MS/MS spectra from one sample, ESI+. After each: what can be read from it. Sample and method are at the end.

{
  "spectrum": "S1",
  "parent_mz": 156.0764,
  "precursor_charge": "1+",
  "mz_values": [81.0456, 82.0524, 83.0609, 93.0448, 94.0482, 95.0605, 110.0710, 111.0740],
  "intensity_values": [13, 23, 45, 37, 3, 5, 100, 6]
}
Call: [M+H]+ of histidine (C6H9N3O2); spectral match. NC(Cc1cnc[nH]1)C(=O)O A positional isomer or stereoisomer could give the same spectrum. Class: Organic acids and derivatives / Carboxylic acids and derivatives. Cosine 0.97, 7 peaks. Eluted at 0.5 min.
Peaks: 81.0456: C4H5N2+ (piece *Cc1cnc[nH]1) | 83.0609: C4H7N2+ (piece *Cc1cnc[nH]1) | 93.0448: C5H5N2+ (CH5NO2 lost) | 95.0605: C5H7N2+ (CH3NO2 lost) | 110.0710: C5H8N3+ histidine immonium

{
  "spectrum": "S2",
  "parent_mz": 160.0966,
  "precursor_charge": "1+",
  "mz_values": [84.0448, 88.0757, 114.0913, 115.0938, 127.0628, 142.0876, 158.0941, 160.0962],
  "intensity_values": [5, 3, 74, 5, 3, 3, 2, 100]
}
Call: Ion C7H14NO3+, likely [M+H]+ of C7H13NO3; structure open. (p = 0.99). Eluted at 0.5 min.
Chance of each structure for C7H13NO3 [M+H]+: 26% Betonicine, C[N+]1(C)CC(O)CC1C(=O)[O-] | 6% 1-ethyl-4-hydroxypyrrolidine-2-carboxylic acid, CCN1CC(O)CC1C(=O)O | 3% 4-hydroxy-1-methylpiperidine-2-carboxylic acid, CN1CCC(O)CC1C(=O)O | 65% none of these
Peaks: 84.0448: C4H6NO+ (C3H8O2 lost) | 114.0913: C6H12NO+ (CH2O2 lost)

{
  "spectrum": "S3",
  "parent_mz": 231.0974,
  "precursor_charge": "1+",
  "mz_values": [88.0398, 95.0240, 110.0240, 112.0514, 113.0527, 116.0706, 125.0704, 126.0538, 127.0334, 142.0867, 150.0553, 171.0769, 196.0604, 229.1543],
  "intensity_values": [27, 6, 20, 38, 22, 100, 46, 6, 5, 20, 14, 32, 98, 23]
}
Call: Ion C9H15N2O5+, likely [M+H]+ of C9H14N2O5; structure open. Class: Carboxylic acids and derivatives. (p = 0.98). Eluted at 0.7 min.
Chance of each structure for C9H14N2O5 [M+H]+: 27% Aspartyl-proline, NC(CC(=O)O)C(=O)N1CCCC1C(=O)O | 73% none of these
Peaks: 88.0398: C3H6NO2+ | 95.0240: C4H3N2O+ | 110.0240: C5H4NO2+ | 116.0706: C5H10NO2+ | 125.0704: C6H9N2O+ | 142.0867: C7H12NO2+ (C2H3NO3 lost) | 150.0553: C8H8NO2+ (CH7NO3 lost) | 171.0769: C7H11N2O3+ (C2H4O2 lost) | 196.0604: C9H10NO4+ (H2O + NH3 lost)

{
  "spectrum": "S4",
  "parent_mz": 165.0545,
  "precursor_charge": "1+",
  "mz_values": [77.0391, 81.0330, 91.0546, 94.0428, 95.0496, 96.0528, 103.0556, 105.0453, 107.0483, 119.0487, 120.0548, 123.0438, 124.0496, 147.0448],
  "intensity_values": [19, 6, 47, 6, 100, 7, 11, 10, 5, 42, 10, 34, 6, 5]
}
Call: The ion is C9H9O3+. (p = 1.00). Eluted at 0.8 min.
Peaks: 77.0391: C6H5+ (C3H4O3 lost) | 81.0330: C5H5O+ (C4H4O2 lost) | 91.0546: C7H7+ (C2H2O3 lost) | 95.0496: C6H7O+ (C3H2O2 lost) | 107.0483: C7H7O+ (C2H2O2 lost) | 119.0487: C8H7O+ (CH2O2 lost) | 123.0438: C7H7O2+ (C2H2O lost) | 147.0448: C9H7O2+ (H2O lost)

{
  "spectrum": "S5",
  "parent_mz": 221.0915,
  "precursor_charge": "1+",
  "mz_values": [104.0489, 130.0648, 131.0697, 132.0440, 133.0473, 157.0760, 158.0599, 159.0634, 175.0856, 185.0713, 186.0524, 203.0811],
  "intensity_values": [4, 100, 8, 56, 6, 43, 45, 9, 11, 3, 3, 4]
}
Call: Ion C11H13N2O3+, likely [M+H]+ of C11H12N2O3; structure open. Class: Indoles and derivatives. (p = 0.99). Eluted at 1.1 min.
Chance of each structure for C11H12N2O3 [M+H]+: 32% Oxindolylalanine, NC(CC1C(=O)Nc2ccccc21)C(=O)O | 5% 2-amino-3-(3-hydroxyindol-3-yl)propanoic acid, NC(CC1(O)C=Nc2ccccc21)C(=O)O | 4% 2-(3-amino-2-oxo-3,4-dihydro-1H-quinolin-4-yl)acetic acid, NC1C(=O)Nc2ccccc2C1CC(=O)O | 3% NC1CC2(O)C(O)c3ccccc3N2C1=O (in silico) | 56% none of these
Peaks: 104.0489: C7H6N+ | 130.0648: C9H8N+ (C2H5NO3 lost) | 132.0440: C8H6NO+ (C3H7NO2 lost) | 157.0760: C10H9N2+ (CH2O2 + H2O lost) | 158.0599: C10H8NO+ (CH5NO2 lost) | 175.0856: C10H11N2O+ (CH2O2 lost) | 203.0811: C11H11N2O2+ (H2O lost)

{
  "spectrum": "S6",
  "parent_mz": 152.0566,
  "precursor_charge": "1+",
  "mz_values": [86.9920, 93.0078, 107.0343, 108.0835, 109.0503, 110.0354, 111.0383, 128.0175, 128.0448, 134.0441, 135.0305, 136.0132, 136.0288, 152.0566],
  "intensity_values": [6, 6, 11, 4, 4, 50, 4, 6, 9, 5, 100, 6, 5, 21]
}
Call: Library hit: guanine; C5H5N5O; [M+H]+; Nc1nc(=O)c2[nH]cnc2[nH]1. Isomers are not excluded. Class: Organoheterocyclic compounds > Imidazopyrimidines. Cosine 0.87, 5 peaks. Eluted at 1.1 min.
Peaks: 109.0503: C4H5N4+ (HNCO lost) | 110.0354: C4H4N3O+ (CH2N2 lost) | 135.0305: C5H3N4O+ (NH3 lost) | 152.0566: precursor

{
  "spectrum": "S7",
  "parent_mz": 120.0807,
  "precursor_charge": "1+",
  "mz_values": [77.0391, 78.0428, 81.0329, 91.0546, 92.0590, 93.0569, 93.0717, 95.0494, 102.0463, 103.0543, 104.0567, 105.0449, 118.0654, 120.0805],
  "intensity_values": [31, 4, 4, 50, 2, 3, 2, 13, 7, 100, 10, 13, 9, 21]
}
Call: The ion is C8H10N+. (p = 1.00). Eluted at 1.5 min.
Peaks: 77.0391: C6H5+ (C2H5N lost) | 91.0546: C7H7+ (CH3N lost) | 103.0543: C8H7+ (NH3 lost) | 120.0805: precursor

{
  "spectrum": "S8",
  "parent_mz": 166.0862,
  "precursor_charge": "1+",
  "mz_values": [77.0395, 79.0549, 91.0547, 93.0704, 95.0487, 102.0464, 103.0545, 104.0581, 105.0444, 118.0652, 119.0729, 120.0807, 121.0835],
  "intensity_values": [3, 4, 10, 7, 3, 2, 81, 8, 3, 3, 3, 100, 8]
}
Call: Neutral formula C9H11NO2 ([M+H]+); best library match Phenylalanine, SMILES NC(Cc1ccccc1)C(=O)O. Class: Carboxylic acids and derivatives. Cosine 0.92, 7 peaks. Eluted at 2.1 min.
Peaks: 79.0549: C6H7+ (piece *c1ccccc1) | 91.0547: C7H7+ benzyl/tropylium | 93.0704: C7H9+ (piece *Cc1ccccc1) | 95.0487: C6H7O+ (C3H5NO lost) | 103.0545: C8H7+ (CH5NO2 lost) | 118.0652: C8H8N+ (CH4O2 lost) | 120.0807: C8H10N+ phenylalanine immonium

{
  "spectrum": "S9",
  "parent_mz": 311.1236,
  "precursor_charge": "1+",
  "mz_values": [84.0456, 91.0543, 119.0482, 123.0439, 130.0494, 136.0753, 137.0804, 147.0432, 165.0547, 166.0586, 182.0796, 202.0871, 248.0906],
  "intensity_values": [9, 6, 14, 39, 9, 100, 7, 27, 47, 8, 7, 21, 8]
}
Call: [M+H]+ of Glutamyltyrosine (C14H18N2O6); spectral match. NC(CCC(=O)NC(Cc1ccc(O)cc1)C(=O)O)C(=O)O. Class: Organic acids and derivatives > Carboxylic acids and derivatives. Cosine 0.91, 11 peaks. Eluted at 2.2 min.
Peaks: 91.0543: C7H7+ benzyl/tropylium | 119.0482: C8H7O+ | 123.0439: C7H7O2+ | 130.0494: C5H8NO3+ (piece *C(=O)CCC(N)C(=O)O) | 136.0753: C8H10NO+ tyrosine immonium | 147.0432: C9H7O2+ | 165.0547: C9H9O3+ (piece *C(Cc1ccc(O)cc1)C(=O)O) | 202.0871: C12H12NO2+

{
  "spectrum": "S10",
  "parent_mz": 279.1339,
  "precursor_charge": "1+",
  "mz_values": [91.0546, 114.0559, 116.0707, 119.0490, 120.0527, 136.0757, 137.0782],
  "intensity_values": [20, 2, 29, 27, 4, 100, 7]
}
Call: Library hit: tyrosyl-proline; C14H18N2O4; [M+H]+; NC(Cc1ccc(O)cc1)C(=O)N1CCCC1C(=O)O. Compound class: Organic acids and derivatives > Carboxylic acids and derivatives. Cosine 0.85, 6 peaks. Eluted at 2.9 min.
Peaks: 91.0546: C7H7+ benzyl/tropylium | 114.0559: C5H8NO2+ (piece *N1CCCC1C(=O)O) | 116.0707: C5H10NO2+ (piece *N1CCCC1C(=O)O) | 119.0490: C8H7O+ | 136.0757: C8H10NO+ tyrosine immonium

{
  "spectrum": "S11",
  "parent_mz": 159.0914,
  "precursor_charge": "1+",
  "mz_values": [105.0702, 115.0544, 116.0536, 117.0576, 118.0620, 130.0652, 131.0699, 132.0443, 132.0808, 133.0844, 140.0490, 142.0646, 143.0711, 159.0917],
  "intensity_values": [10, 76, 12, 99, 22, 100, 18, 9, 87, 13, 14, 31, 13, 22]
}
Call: Ion C10H11N2+, likely [M+H]+ of C10H10N2; structure open. Class: Indoles and derivatives. (p = 0.94). Eluted at 3.0 min.
Chance of each structure for C10H10N2 [M+H]+: 39% 1,2,3,4-tetrahydropyrrolo[2,3-b]indole, c1ccc2c3c([nH]c2c1)NCC3 | 10% 3-(aziridin-2-yl)-1H-indole, c1ccc2c(C3CN3)c[nH]c2c1 | 6% 2-(1H-indol-3-yl)ethanimine, N=CCc1c[nH]c2ccccc12 | 45% none of these
Peaks: 105.0702: C8H9+ (C2H2N2 lost) | 115.0544: C9H7+ (CH4N2 lost) | 117.0576: C8H7N+• | 130.0652: C9H8N+ (CH3N lost) | 132.0808: C9H10N+ (HCN lost) | 142.0646: C10H8N+ (NH3 lost) | 159.0917: precursor

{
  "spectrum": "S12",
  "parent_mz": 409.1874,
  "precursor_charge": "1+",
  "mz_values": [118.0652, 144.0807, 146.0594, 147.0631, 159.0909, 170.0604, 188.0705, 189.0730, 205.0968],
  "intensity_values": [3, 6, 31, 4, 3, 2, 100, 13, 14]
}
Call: The ion is C22H25N4O4+. Class: Indoles and derivatives. (p = 0.99). Eluted at 3.0 min.
Chance of each structure for C11H12N2O2 [2M+H]+: 30% Tryptophan, NC(Cc1c[nH]c2ccccc12)C(=O)O | 70% none of these
Peaks: 144.0807: C10H10N+ | 146.0594: C9H8NO+ | 188.0705: C11H10NO2+ | 205.0968: C11H13N2O2+

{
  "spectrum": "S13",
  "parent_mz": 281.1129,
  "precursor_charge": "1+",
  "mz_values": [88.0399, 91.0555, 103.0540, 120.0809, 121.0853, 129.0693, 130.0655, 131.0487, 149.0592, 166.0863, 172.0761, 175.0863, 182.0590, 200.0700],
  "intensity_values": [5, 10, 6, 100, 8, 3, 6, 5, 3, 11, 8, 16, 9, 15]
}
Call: Neutral formula C13H16N2O5 ([M+H]+); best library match Asp-Phe, SMILES c1cccc(CC(NC(=O)C(N)CC(=O)O)C(=O)O)c1. Class: Carboxylic acids and derivatives. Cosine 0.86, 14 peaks. Eluted at 3.0 min.
Peaks: 88.0399: C3H6NO2+ | 103.0540: C8H7+ | 120.0809: C8H10N+ phenylalanine immonium | 129.0693: C10H9+ | 130.0655: C9H8N+ | 131.0487: C9H7O+ | 149.0592: C9H9O2+ (piece *C(Cc1ccccc1)C(=O)O) | 166.0863: C9H12NO2+ (piece *NC(Cc1ccccc1)C(=O)O) | 172.0761: C11H10NO+ | 175.0863: C10H11N2O+ | 200.0700: C12H10NO2+ (CH7NO3 lost)

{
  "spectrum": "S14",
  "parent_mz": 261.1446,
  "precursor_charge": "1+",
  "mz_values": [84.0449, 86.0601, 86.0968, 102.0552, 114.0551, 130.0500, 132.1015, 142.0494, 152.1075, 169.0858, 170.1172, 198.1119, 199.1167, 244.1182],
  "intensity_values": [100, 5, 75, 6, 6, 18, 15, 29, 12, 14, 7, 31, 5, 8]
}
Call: Level 3: C11H20N2O5 | [M+H]+ | gamma-Glutamylleucine or isomer | CC(C)CC(N=C(O)CCC(N)C(=O)O)C(=O)O. (Carboxylic acids and derivatives). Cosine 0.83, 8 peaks. Eluted at 3.1 min.
Peaks: 84.0449: C4H6NO+ | 86.0968: C5H12N+ | 114.0551: C5H8NO2+ | 130.0500: C5H8NO3+ | 132.1015: C6H14NO2+ | 142.0494: C6H8NO3+ | 152.1075: C9H14NO+ | 170.1172: C9H16NO2+ (C2H5NO3 lost) | 198.1119: C10H16NO3+ (CH5NO2 lost)

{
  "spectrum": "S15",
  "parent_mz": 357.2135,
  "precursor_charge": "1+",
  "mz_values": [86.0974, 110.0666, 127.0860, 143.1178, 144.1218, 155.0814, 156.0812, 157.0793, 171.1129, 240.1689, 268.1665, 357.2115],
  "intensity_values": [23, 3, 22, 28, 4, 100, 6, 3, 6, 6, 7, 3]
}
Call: Ion C16H29N4O5+, likely [M+H]+ of C16H28N4O5; structure open. (p = 0.99). Eluted at 3.1 min.
Chance of each structure for C16H28N4O5 [M+H]+: 9% CC(C)CC(NC(=O)CNC(=O)C1CCCN1)C(=O)NC(C)C(=O)O (in silico) | 8% CCC(C)C(NC(=O)CNC(=O)C1CCCN1)C(=O)NC(C)C(=O)O (in silico) | 83% none of these
Peaks: 86.0974: C5H12N+ | 127.0860: C6H11N2O+ | 143.1178: C7H15N2O+ | 155.0814: C7H11N2O2+ | 156.0812: C11H10N+ | 171.1129: C8H15N2O2+ | 357.2115: precursor

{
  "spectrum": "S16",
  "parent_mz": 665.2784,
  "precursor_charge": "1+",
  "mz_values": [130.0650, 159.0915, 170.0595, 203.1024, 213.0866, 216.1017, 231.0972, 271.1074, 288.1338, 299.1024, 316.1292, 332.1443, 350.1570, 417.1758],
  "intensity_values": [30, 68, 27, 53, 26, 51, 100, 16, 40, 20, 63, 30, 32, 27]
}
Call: Ion C29H41N6O12+, likely [M+H]+ of C29H40N6O12; structure open. Class: Polypeptides. (p = 0.99). Eluted at 3.4 min.
Chance of each structure for C29H40N6O12 [M+H]+: 23% CC(O)C(NC(=O)C(CCC(=O)O)NC(=O)C(NC(=O)C(CCC(=O)O)NC(=O)C(N)Cc1c[nH]c2ccccc12)C(C)O)C(=O)O (in silico) | 77% none of these
Peaks: 130.0650: C9H8N+ | 159.0915: C10H11N2+ | 170.0595: C11H8NO+ | 203.1024: C8H15N2O4+ | 213.0866: C9H13N2O4+ | 216.1017: C13H14NO2+ | 231.0972: C9H15N2O5+ | 271.1074: C15H15N2O3+ | 288.1338: C15H18N3O3+ | 299.1024: C16H15N2O4+ | 316.1292: C16H18N3O4+

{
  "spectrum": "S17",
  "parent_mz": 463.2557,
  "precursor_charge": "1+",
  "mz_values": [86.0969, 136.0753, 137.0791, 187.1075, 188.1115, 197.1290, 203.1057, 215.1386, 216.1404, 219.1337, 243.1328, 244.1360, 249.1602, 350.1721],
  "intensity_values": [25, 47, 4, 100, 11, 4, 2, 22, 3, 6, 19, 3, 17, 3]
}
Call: The ion is C23H35N4O6+. Class: Polypeptides. (p = 0.99). Eluted at 3.4 min.
Peaks: 86.0969: C5H12N+ | 136.0753: C8H10NO+ | 187.1075: C8H15N2O3+ | 215.1386: C10H19N2O3+ | 219.1337: C9H19N2O4+ | 249.1602: C14H21N2O2+

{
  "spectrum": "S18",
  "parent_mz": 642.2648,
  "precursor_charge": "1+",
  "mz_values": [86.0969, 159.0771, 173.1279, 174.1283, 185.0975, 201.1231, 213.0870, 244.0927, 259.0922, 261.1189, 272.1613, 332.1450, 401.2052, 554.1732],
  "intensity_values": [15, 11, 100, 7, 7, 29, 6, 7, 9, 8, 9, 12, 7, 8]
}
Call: Ion C34H34F2N7O4+; neutral C34H33F2N7O4, RDBE 21; structure open. Eluted at 3.5 min.
Peaks: 86.0969: C5H12N+ | 159.0771: C6H11N2O3+ | 173.1279: C8H17N2O2+ | 201.1231: C9H17N2O3+ | 213.0870: C9H13N2O4+ | 244.0927: C15H12F2N+ | 261.1189: C15H15F2N2+ | 554.1732: C29H22F2N7O3+ (C5H12O lost)

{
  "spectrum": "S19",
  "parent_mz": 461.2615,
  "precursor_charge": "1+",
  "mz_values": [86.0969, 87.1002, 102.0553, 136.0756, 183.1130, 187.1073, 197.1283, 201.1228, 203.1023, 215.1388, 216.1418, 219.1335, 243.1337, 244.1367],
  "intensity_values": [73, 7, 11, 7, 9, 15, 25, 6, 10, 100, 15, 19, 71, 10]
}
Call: Ion C20H37N4O8+, likely [M+H]+ of C20H36N4O8; structure open. Class: Polypeptides. (p = 0.99). Eluted at 3.5 min.
Peaks: 86.0969: C5H12N+ | 102.0553: C4H8NO2+ | 136.0756: C8H10NO+ | 183.1130: C9H15N2O2+ | 187.1073: C8H15N2O3+ | 197.1283: C10H17N2O2+ | 201.1228: C9H17N2O3+ | 203.1023: C8H15N2O4+ | 215.1388: C10H19N2O3+ | 219.1335: C9H19N2O4+ | 243.1337: C11H19N2O4+

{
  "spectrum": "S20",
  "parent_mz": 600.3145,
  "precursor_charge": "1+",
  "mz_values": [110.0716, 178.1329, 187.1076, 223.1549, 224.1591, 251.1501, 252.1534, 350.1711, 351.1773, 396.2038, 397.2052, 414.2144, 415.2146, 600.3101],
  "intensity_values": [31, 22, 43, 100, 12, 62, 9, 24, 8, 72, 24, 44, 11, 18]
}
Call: Ion C29H42N7O7+, likely [M+H]+ of C29H41N7O7; structure open. Class: Polypeptides. (p = 0.95). Eluted at 3.5 min.
Chance of each structure for C29H41N7O7 [M+H]+: 10% CCC(C)C(NC(=O)C(N)Cc1cnc[nH]1)C(=O)NC(Cc1ccc(O)cc1)C(=O)N1CCCC1C(=O)NC(C)C(=O)O (in silico) | 4% CC(C)CC(NC(=O)C(N)Cc1cnc[nH]1)C(=O)NC(Cc1ccc(O)cc1)C(=O)N1CCCC1C(=O)NC(C)C(=O)O (in silico) | 86% none of these
Peaks: 110.0716: C5H8N3+ | 178.1329: C10H16N3+ | 187.1076: C8H15N2O3+ | 251.1501: C12H19N4O2+ | 350.1711: C17H24N3O5+ | 396.2038: C21H26N5O3+ | 414.2144: C21H28N5O4+ | 600.3101: precursor

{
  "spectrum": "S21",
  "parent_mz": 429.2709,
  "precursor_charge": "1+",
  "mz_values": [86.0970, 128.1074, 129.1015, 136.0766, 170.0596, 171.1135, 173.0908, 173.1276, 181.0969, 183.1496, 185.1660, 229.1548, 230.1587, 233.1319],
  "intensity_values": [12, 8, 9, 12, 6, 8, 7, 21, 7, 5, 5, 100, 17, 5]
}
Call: Ion C20H37N4O6+, likely [M+H]+ of C20H36N4O6; structure open. (p = 0.95). Eluted at 3.6 min.
Chance of each structure for C20H36N4O6 [M+H]+: 7% CCC(C)C(NC(=O)C1CCCN1C(=O)C(NC(=O)C(N)C(C)O)C(C)C)C(=O)O (in silico) | 6% CC(C)CC(NC(=O)C1CCCN1C(=O)C(NC(=O)C(N)C(C)O)C(C)C)C(=O)O (in silico) | 87% none of these
Peaks: 86.0970: C5H12N+ | 128.1074: C7H14NO+ | 129.1015: C6H13N2O+ | 136.0766: C8H10NO+ | 170.0596: C11H8NO+ | 171.1135: C8H15N2O2+ | 173.1276: C8H17N2O2+ | 181.0969: C9H13N2O2+ | 183.1496: C10H19N2O+ | 229.1548: C11H21N2O3+ | 233.1319: C18H17+

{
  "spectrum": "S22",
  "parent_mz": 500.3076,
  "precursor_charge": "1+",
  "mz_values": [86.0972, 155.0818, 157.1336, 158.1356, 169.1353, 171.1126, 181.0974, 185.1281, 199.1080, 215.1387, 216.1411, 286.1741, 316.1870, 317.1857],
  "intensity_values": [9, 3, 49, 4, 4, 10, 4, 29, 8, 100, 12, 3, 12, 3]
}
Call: Ion C23H42N5O7+, likely [M+H]+ of C23H41N5O7; structure open. Class: Polypeptides. (p = 1.00). Eluted at 3.6 min.
Chance of each structure for C23H41N5O7 [M+H]+: 5% CCC(C)C(NC(=O)C(C)N)C(=O)NC(C(=O)N1CCCC1C(=O)NC(C(=O)O)C(C)C)C(C)O (in silico) | 5% CC(C)CC(NC(=O)C(C)N)C(=O)NC(C(=O)N1CCCC1C(=O)NC(C(=O)O)C(C)C)C(C)O (in silico) | 4% CCC(C)C(N)C(=O)NC(C)C(=O)NC(C(=O)N1CCCC1C(=O)NC(C(=O)O)C(C)C)C(C)O (in silico) | 86% none of these
Peaks: 86.0972: C5H12N+ | 157.1336: C8H17N2O+ | 171.1126: C8H15N2O2+ | 185.1281: C9H17N2O2+ | 199.1080: C9H15N2O3+ | 215.1387: C10H19N2O3+ | 316.1870: C14H26N3O5+

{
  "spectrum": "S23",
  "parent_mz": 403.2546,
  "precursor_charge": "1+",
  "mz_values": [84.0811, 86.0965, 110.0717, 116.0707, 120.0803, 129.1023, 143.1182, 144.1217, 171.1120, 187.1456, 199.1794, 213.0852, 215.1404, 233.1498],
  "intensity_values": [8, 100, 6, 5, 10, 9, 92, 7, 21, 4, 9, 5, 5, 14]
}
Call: Ion C18H35N4O6+, likely [M+H]+ of C18H34N4O6; structure open. (p = 0.98). Eluted at 3.6 min.
Peaks: 84.0811: C5H10N+ | 86.0965: C5H12N+ | 110.0717: C5H8N3+ | 116.0707: C5H10NO2+ | 120.0803: C8H10N+ | 129.1023: C6H13N2O+ | 143.1182: C7H15N2O+ | 171.1120: C8H15N2O2+ | 233.1498: C10H21N2O4+

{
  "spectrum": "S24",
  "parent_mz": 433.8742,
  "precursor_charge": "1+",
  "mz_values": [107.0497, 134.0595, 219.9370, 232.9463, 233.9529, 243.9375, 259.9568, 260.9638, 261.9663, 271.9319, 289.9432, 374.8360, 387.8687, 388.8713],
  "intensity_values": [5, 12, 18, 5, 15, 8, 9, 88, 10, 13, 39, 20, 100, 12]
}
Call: The ion is C14H10BrClNO2S3+. Class: Carboxylic acids and derivatives. (p = 1.00). Eluted at 3.7 min.
Peaks: 107.0497: C7H7O+ | 134.0595: C8H8NO+ | 271.9319: C10H9BrS2+• | 374.8360: C12H5BrClOS3+ (C2H5NO lost) | 387.8687: C13H8BrClNS3+ (CH2O2 lost)

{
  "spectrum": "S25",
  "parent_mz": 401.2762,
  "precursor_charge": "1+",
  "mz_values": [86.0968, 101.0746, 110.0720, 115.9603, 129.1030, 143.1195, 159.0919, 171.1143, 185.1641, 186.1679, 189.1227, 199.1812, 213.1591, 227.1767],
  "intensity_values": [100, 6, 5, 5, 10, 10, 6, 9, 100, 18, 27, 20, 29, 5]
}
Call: Ion C19H37N4O5+, likely [M+H]+ of C19H36N4O5; structure open. Class: Polypeptides. (p = 0.94). Eluted at 3.7 min.
Peaks: 86.0968: C5H12N+ | 110.0720: C5H8N3+ | 129.1030: C6H13N2O+ | 159.0919: C10H11N2+ | 185.1641: C10H21N2O+ | 189.1227: C8H17N2O3+ | 199.1812: C11H23N2O+ | 213.1591: C11H21N2O2+

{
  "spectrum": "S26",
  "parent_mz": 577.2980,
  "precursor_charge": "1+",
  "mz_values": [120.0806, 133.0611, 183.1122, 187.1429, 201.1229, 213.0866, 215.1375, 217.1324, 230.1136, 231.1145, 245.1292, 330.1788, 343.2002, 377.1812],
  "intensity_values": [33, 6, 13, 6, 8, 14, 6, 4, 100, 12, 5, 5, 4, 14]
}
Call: Ion C27H41N6O8+, likely [M+H]+ of C27H40N6O8; structure open. (p = 0.96). Eluted at 3.7 min.
Peaks: 120.0806: C8H10N+ | 133.0611: C4H9N2O3+ | 183.1122: C9H15N2O2+ | 201.1229: C9H17N2O3+ | 213.0866: C9H13N2O4+ | 230.1136: C9H16N3O4+ | 245.1292: C14H17N2O2+ | 377.1812: C18H25N4O5+

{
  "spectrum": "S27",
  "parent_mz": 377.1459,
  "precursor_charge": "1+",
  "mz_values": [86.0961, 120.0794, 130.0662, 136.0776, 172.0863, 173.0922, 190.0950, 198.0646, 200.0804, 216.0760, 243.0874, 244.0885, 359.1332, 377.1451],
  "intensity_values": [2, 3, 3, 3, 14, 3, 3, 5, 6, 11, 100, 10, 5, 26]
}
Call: [M+H]+ of C17H20N4O6. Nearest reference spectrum Riboflavin, Cc1cc2nc3c(O)nc(=O)nc-3n(CC(O)C(O)C(O)CO)c2cc1C; the fit is partial, so an isomer is as likely. Belongs to Organoheterocyclic compounds / Pteridines and derivatives. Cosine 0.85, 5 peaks. Eluted at 3.7 min.
Peaks: 172.0863: C10H10N3+ | 243.0874: C12H11N4O2+ | 377.1451: precursor

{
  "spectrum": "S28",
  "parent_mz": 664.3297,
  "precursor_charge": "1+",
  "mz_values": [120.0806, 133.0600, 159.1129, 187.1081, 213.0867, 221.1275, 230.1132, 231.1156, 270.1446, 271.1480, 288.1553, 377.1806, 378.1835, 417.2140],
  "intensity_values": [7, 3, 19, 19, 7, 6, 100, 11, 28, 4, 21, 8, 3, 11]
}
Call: Ion C30H46N7O10+, likely [M+H]+ of C30H45N7O10; structure open. Class: Peptidomimetics. (p = 0.97). Eluted at 3.7 min.
Chance of each structure for C30H45N7O10 [M+H]+: 13% CC(C)C(NC(=O)C(N)CO)C(=O)NC(C(=O)NC(Cc1ccccc1)C(=O)N1CCCC1C(=O)NC(CC(N)=O)C(=O)O)C(C)O (in silico) | 87% none of these
Peaks: 120.0806: C8H10N+ | 159.1129: C7H15N2O2+ | 187.1081: C8H15N2O3+ | 213.0867: C9H13N2O4+ | 230.1132: C9H16N3O4+ | 270.1446: C12H20N3O4+ | 288.1553: C12H22N3O5+ | 417.2140: C21H29N4O5+

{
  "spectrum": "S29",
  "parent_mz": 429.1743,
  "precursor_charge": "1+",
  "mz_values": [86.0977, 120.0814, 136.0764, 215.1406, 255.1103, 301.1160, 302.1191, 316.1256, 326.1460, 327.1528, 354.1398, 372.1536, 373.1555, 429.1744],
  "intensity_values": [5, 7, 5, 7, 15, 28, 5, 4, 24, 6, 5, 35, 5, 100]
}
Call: Ion C19H26N4NaO6+, likely [M+Na]+ of C19H26N4O6; structure open. Class: Polypeptides. (p = 0.96). Eluted at 3.8 min.
Chance of each structure for C19H26N4O6 [M+Na]+: 16% CC(=O)NC(C)C(=O)NC(Cc1ccccc1)C(=O)NC(C)C(=O)NCC(=O)O (in silico) | 84% none of these
Peaks: 120.0814: C8H10N+ | 136.0764: C8H10NO+ | 215.1406: C13H20NaO+ | 255.1103: C13H16N2NaO2+ | 301.1160: C14H18N2NaO4+ | 372.1536: C17H23N3NaO5+ (C2H3NO lost) | 429.1744: precursor

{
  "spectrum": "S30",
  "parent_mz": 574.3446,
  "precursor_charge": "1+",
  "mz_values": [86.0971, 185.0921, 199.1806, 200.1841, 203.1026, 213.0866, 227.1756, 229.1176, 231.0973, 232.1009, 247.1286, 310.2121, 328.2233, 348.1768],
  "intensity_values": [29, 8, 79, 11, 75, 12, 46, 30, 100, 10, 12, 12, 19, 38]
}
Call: Ion C26H48N5O9+, likely [M+H]+ of C26H47N5O9; structure open. (p = 0.99). Eluted at 3.9 min.
Peaks: 86.0971: C5H12N+ | 185.0921: C8H13N2O3+ | 199.1806: C11H23N2O+ | 203.1026: C8H15N2O4+ | 213.0866: C9H13N2O4+ | 227.1756: C12H23N2O2+ | 229.1176: C10H17N2O4+ | 231.0973: C9H15N2O5+ | 247.1286: C10H19N2O5+ | 310.2121: C16H28N3O3+ | 328.2233: C16H30N3O4+ | 348.1768: C14H26N3O7+

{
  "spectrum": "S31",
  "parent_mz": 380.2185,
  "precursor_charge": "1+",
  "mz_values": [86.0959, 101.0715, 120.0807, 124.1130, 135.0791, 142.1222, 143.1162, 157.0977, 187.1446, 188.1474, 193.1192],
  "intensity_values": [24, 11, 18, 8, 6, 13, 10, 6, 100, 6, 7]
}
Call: Ion C19H30N3O5+, likely [M+H]+ of C19H29N3O5; structure open. Class: Polypeptides. (p = 0.96). Eluted at 3.9 min.
Chance of each structure for C19H29N3O5 [M+H]+: 44% Thr-Ile-Phe, CCC(C)C(NC(=O)C(N)C(C)O)C(=O)NC(Cc1ccccc1)C(=O)O | 7% Thr-Leu-Phe, CC(C)CC(NC(=O)C(N)C(C)O)C(=O)NC(Cc1ccccc1)C(=O)O | 49% none of these
Peaks: 86.0959: C5H12N+ | 101.0715: C4H9N2O+ | 120.0807: C8H10N+ | 124.1130: C8H14N+ | 142.1222: C8H16NO+ | 157.0977: C7H13N2O2+ | 187.1446: C9H19N2O2+ | 193.1192: C7H17N2O4+

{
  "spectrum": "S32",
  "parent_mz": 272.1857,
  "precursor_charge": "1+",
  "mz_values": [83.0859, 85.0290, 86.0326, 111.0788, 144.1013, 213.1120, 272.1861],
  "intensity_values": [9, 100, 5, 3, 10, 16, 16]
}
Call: Fragments are those of a acylcarnitine. Mass fits CAR 7:1, C14H25NO4, as [M+H]+. Double-bond position and branching are not determined. Eluted at 4.0 min.
Peaks: 83.0859: C6H11+ | 85.0290: C4H5O2+ | 144.1013: C7H14NO2+ | 213.1120: C11H17O4+ (C3H9N lost) | 272.1861: precursor

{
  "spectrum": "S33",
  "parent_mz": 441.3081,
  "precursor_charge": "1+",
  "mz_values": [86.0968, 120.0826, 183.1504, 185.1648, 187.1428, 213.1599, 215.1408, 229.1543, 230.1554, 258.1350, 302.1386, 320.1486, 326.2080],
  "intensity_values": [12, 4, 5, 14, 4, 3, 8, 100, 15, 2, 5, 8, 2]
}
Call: Ion C22H41N4O5+, likely [M+H]+ of C22H40N4O5; structure open. (p = 0.95). Eluted at 4.0 min.
Peaks: 86.0968: C5H12N+ | 185.1648: C10H21N2O+ | 229.1543: C11H21N2O3+

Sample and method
Sample origin: Kyphosus vaigiensis
MS platform: maXis
Preparation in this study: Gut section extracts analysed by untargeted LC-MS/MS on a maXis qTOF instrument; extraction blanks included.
Study design: Untargeted metabolomics of gut sections from Kyphosus fish fed monodiets of seaweeds (Sargassum, Gracilaria or a mixture) in captivity, compared with wild-caught fish. The design compares diets and gut sections.
Setting: farmed
Treatment: Gracilaria diet
Material: gut (foregut or midgut)
Dataset: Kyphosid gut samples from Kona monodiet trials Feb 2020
